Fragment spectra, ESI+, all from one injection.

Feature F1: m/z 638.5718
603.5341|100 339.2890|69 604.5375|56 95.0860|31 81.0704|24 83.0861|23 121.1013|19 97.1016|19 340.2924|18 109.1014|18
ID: [M+NH4]+ of DG 18:1_18:1, C39H72O5 (rule-based lipid annotation). RT 5.9 min.
Peak assignments: 603.5341 = C39H71O4+ (loss of H2O + NH3) | 339.2890 = C21H39O3+ | 121.1013 = C9H13+ | 109.1014 = C8H13+ | 97.1016 = C7H13+ | 95.0860 = C7H11+ | 83.0861 = C6H11+ | 81.0704 = C6H9+

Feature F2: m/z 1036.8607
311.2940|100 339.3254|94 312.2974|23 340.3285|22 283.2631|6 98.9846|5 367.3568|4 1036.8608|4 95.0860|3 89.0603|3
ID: Unassigned. RT 5.9 min.

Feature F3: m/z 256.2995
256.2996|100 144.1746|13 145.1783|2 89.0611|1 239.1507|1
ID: Ion formula C17H38N+; adduct and structure open. Likely class: Organonitrogen compounds. Confidence 0.99. RT 5.9 min.
Peak assignments: 256.2996 = C17H38N+ (precursor) | 144.1746 = C9H22N+

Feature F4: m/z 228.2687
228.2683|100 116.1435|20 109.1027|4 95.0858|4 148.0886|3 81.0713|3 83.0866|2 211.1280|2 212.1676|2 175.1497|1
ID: Ion formula C15H34N+; adduct and structure open. Confidence 0.91. RT 6.0 min.
Peak assignments: 228.2683 = C15H34N+ (precursor) | 116.1435 = C7H18N+ | 83.0866 = C6H11+

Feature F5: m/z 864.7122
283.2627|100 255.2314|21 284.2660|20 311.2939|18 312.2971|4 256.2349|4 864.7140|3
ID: Unassigned. RT 6.0 min.

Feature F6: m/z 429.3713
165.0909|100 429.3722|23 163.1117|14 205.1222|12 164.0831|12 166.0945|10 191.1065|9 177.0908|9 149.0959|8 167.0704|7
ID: Ion formula C29H49O2+; adduct and structure open. Likely class: Prenol lipids. Confidence 0.98. RT 6.0 min.
Possible structures for C29H48O2 [M+H]+ (probability): Cc1c(C)c2c(c(C)c1O)CCC(C)(C=CCC(C)CCCC(C)CCCC(C)C)O2, p=26% | something else, p=74%
Peak assignments: 429.3722 = C29H49O2+ (precursor) | 205.1222 = C13H17O2+ | 191.1065 = C12H15O2+ | 177.0908 = C11H13O2+ | 165.0909 = C10H13O2+ | 163.1117 = C11H15O+ | 149.0959 = C10H13O+

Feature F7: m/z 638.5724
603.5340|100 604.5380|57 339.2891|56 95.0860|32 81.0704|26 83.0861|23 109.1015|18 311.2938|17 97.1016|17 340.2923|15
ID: Head-group and chain ions give diacylglycerol: DG 18:1_18:1, C39H72O5, [M+NH4]+. RT 6.0 min.
Peak assignments: 603.5340 = C39H71O4+ (loss of H2O + NH3) | 339.2891 = C21H39O3+ | 311.2938 = C20H39O2+ | 109.1015 = C8H13+ | 97.1016 = C7H13+ | 95.0860 = C7H11+ | 83.0861 = C6H11+ | 81.0704 = C6H9+

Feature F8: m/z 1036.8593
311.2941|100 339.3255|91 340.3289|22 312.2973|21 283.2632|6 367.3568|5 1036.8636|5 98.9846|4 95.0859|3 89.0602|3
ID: No confident match or formula. RT 6.0 min.

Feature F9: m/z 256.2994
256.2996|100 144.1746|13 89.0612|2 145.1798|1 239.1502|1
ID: Ion formula C17H38N+; adduct and structure open. Likely class: Organonitrogen compounds. Confidence 0.99. RT 6.0 min.
Peak assignments: 256.2996 = C17H38N+ (precursor) | 144.1746 = C9H22N+

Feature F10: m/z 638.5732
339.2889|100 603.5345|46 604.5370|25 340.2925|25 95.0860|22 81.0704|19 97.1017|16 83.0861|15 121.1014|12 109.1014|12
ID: Fragments are those of a diacylglycerol. Mass fits DG 18:1_18:1, C39H72O5, as [M+NH4]+. RT 6.1 min.
Peak assignments: 603.5345 = C39H71O4+ (loss of H2O + NH3) | 339.2889 = C21H39O3+ | 121.1014 = C9H13+ | 109.1014 = C8H13+ | 97.1017 = C7H13+ | 95.0860 = C7H11+ | 83.0861 = C6H11+ | 81.0704 = C6H9+

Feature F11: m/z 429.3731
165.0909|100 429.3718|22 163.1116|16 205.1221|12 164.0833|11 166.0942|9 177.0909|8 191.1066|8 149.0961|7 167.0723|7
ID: Ion formula C29H49O2+; adduct and structure open. Likely class: Prenol lipids. Confidence 0.99. RT 6.2 min.
Possible structures (probability): Cc1c(C)c2c(c(C)c1O)C=CC(C)(CCCC(C)CCCC(C)CCCC(C)C)O2 as [M+H]+, p=12% | Tocopherylquinone, CC1=C(C)C(=O)C(CCC(C)(O)CCCC(C)CCCC(C)CCCC(C)C)=C(C)C1=O as [M+H-H2O]+, p=9% | Cc1c(C)c2c(c(C)c1O)CCC(C)(CCCC(C)CCCC(C)CCCC(C)(C)O)O2 as [M+H-H2O]+, p=4% | 13-hydroxy-alpha-tocopherol, Cc1c(C)c2c(c(C)c1O)CCC(C)(CCCC(C)CCCC(C)CCCC(C)CO)O2 as [M+H-H2O]+, p=3% | something else, p=72%
Peak assignments: 429.3718 = C29H49O2+ (precursor) | 205.1221 = C13H17O2+ | 191.1066 = C12H15O2+ | 177.0909 = C11H13O2+ | 165.0909 = C10H13O2+ | 163.1116 = C11H15O+ | 149.0961 = C10H13O+

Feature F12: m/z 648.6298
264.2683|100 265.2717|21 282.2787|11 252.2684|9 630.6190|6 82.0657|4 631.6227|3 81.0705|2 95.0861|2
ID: Cer 18:1;O2/24:1, C42H81NO3, [M+H]+; ceramide by its class-specific fragments. RT 6.2 min.
Peak assignments: 630.6190 = C42H80NO2+ (loss of H2O) | 282.2787 = C18H36NO+ | 264.2683 = C18H34N+ | 252.2684 = C17H34N+

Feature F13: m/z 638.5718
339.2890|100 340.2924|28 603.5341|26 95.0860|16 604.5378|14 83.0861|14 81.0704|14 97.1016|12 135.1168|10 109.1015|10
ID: Lipid: DG 18:1_18:1 (C39H72O5, [M+NH4]+). RT 6.2 min.
Peak assignments: 603.5341 = C39H71O4+ (loss of H2O + NH3) | 339.2890 = C21H39O3+ | 135.1168 = C10H15+ | 109.1015 = C8H13+ | 97.1016 = C7H13+ | 95.0860 = C7H11+ | 83.0861 = C6H11+ | 81.0704 = C6H9+

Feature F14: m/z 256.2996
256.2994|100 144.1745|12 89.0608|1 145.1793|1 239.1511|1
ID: Ion formula C17H38N+; adduct and structure open. Likely class: Organonitrogen compounds. Confidence 0.99. RT 6.2 min.
Peak assignments: 256.2994 = C17H38N+ (precursor) | 144.1745 = C9H22N+

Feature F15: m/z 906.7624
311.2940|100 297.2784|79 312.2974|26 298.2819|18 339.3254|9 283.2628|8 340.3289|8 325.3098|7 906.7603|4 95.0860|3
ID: No confident match or formula. RT 6.2 min.

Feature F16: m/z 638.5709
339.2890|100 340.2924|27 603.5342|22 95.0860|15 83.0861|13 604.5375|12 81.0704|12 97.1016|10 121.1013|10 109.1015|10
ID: [M+NH4]+ of DG 18:1_18:1, C39H72O5 (rule-based lipid annotation). RT 6.3 min.
Peak assignments: 603.5342 = C39H71O4+ (loss of H2O + NH3) | 339.2890 = C21H39O3+ | 121.1013 = C9H13+ | 109.1015 = C8H13+ | 97.1016 = C7H13+ | 95.0860 = C7H11+ | 83.0861 = C6H11+ | 81.0704 = C6H9+

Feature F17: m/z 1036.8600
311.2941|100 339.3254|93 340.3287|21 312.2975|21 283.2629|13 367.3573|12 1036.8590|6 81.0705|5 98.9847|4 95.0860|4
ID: No annotation. RT 6.3 min.

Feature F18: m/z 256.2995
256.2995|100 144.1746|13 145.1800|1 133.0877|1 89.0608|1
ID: Ion formula C17H38N+; adduct and structure open. Likely class: Organonitrogen compounds. Confidence 0.99. RT 6.3 min.
Peak assignments: 256.2995 = C17H38N+ (precursor) | 144.1746 = C9H22N+

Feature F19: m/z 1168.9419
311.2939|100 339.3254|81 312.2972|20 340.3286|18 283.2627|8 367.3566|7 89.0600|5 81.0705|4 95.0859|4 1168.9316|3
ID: Not annotated. RT 6.3 min.

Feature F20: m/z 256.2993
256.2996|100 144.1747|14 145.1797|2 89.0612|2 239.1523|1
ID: Ion formula C17H38N+; adduct and structure open. Likely class: Organonitrogen compounds. Confidence 0.99. RT 6.4 min.
Peak assignments: 256.2996 = C17H38N+ (precursor) | 144.1747 = C9H22N+

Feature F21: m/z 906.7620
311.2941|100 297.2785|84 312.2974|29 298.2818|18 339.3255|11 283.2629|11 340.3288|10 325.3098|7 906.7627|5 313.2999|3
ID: Unknown. RT 6.4 min.

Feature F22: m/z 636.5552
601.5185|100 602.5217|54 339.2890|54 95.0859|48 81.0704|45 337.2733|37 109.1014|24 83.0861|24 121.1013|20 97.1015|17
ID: Level 3: DG 18:1_18:2 | C39H70O5 | [M+NH4]+. Chain lengths come from the fragments; sn-positions and double-bond positions are open. RT 6.5 min.
Peak assignments: 601.5185 = C39H69O4+ (loss of H2O + NH3) | 339.2890 = C21H39O3+ | 337.2733 = C21H37O3+ | 121.1013 = C9H13+ | 109.1014 = C8H13+ | 97.1015 = C7H13+ | 95.0859 = C7H11+ | 83.0861 = C6H11+ | 81.0704 = C6H9+

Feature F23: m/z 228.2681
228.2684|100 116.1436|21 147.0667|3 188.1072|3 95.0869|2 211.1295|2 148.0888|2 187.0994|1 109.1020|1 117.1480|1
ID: Ion formula C15H34N+; adduct and structure open. Likely class: Organonitrogen compounds. Confidence 0.96. RT 6.5 min.
Peak assignments: 228.2684 = C15H34N+ (precursor) | 116.1436 = C7H18N+

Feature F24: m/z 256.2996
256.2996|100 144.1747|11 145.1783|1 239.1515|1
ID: Ion formula C17H38N+; adduct and structure open. Likely class: Organonitrogen compounds. Confidence 0.99. RT 6.5 min.
Peak assignments: 256.2996 = C17H38N+ (precursor) | 144.1747 = C9H22N+

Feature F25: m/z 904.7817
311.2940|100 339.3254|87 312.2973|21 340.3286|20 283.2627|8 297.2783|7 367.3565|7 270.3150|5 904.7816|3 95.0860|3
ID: Unknown. RT 6.6 min.

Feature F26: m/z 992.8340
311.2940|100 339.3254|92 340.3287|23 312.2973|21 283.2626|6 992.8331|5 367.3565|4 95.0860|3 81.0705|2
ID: No confident match or formula. RT 6.6 min.

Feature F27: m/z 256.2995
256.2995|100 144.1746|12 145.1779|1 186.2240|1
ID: Ion formula C17H38N+; adduct and structure open. Likely class: Organonitrogen compounds. Confidence 1.00. RT 6.6 min.
Peak assignments: 256.2995 = C17H38N+ (precursor) | 144.1746 = C9H22N+

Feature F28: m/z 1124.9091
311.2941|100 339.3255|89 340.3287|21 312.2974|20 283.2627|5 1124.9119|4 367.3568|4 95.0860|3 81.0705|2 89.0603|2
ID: Unknown. RT 6.7 min.

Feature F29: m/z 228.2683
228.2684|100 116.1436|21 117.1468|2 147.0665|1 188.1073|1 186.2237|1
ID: Ion formula C15H34N+; adduct and structure open. Likely class: Organonitrogen compounds. Confidence 1.00. RT 6.7 min.
Peak assignments: 228.2684 = C15H34N+ (precursor) | 116.1436 = C7H18N+

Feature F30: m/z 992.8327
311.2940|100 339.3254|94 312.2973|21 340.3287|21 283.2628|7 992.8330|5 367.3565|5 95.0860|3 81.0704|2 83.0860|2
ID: No annotation. RT 6.7 min.

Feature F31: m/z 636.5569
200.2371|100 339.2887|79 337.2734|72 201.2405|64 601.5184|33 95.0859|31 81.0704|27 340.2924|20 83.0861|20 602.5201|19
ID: Ion formula C39H74NO5+; adduct and structure open. Likely class: Glycerolipids. Confidence 1.00. RT 6.7 min.
Peak assignments: 602.5201 = C38H68NO4+ (loss of CH6O) | 601.5184 = C39H69O4+ (loss of H2O + NH3) | 339.2887 = C21H39O3+ | 337.2734 = C21H37O3+ | 200.2371 = C13H30N+ | 95.0859 = C7H11+ | 83.0861 = C6H11+ | 81.0704 = C6H9+

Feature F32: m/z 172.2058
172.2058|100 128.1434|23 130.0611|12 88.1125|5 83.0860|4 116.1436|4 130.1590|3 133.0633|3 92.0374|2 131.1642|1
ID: C11H26N+; most likely C11H25N as [M+H]+. No structure assigned. Likely class: Organonitrogen compounds. Confidence 0.92. RT 6.8 min.
Peak assignments: 172.2058 = C11H26N+ (precursor) | 130.1590 = C8H20N+ (loss of C3H6) | 128.1434 = C8H18N+ (loss of C3H8) | 116.1436 = C7H18N+ (loss of C4H8) | 88.1125 = C5H14N+ (loss of C6H12) | 83.0860 = C6H11+ (loss of C5H15N)

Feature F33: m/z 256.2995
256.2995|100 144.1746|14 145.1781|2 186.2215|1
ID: Ion formula C17H38N+; adduct and structure open. Likely class: Organonitrogen compounds. Confidence 1.00. RT 6.8 min.
Peak assignments: 256.2995 = C17H38N+ (precursor) | 186.2215 = C12H28N+ (loss of C5H10) | 144.1746 = C9H22N+

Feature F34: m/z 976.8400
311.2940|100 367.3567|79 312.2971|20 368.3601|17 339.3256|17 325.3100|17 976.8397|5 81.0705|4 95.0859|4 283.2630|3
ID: No annotation. RT 6.8 min.

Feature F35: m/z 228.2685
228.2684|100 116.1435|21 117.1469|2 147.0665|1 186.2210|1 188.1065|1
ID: Ion formula C15H34N+; adduct and structure open. Likely class: Organonitrogen compounds. Confidence 1.00. RT 6.9 min.
Peak assignments: 228.2684 = C15H34N+ (precursor) | 116.1435 = C7H18N+

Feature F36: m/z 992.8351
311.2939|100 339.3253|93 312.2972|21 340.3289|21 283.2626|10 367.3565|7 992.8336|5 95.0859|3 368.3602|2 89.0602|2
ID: Not annotated. RT 6.9 min.

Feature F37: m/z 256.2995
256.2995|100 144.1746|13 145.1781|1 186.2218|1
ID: Ion formula C17H38N+; adduct and structure open. Likely class: Organonitrogen compounds. Confidence 1.00. RT 6.9 min.
Peak assignments: 256.2995 = C17H38N+ (precursor) | 186.2218 = C12H28N+ (loss of C5H10) | 144.1746 = C9H22N+

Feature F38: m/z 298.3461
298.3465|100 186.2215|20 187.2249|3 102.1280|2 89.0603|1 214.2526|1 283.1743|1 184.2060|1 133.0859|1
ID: Ion formula C20H44N+; adduct and structure open. Likely class: Organonitrogen compounds. Confidence 0.97. RT 6.9 min.
Peak assignments: 298.3465 = C20H44N+ (precursor) | 214.2526 = C14H32N+ (loss of C6H12) | 186.2215 = C12H28N+ | 102.1280 = C6H16N+

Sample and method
MS platform: Q Exactive
Run type: blank
Title: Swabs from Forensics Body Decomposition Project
Keywords: Corpse, Swab, Decomposition
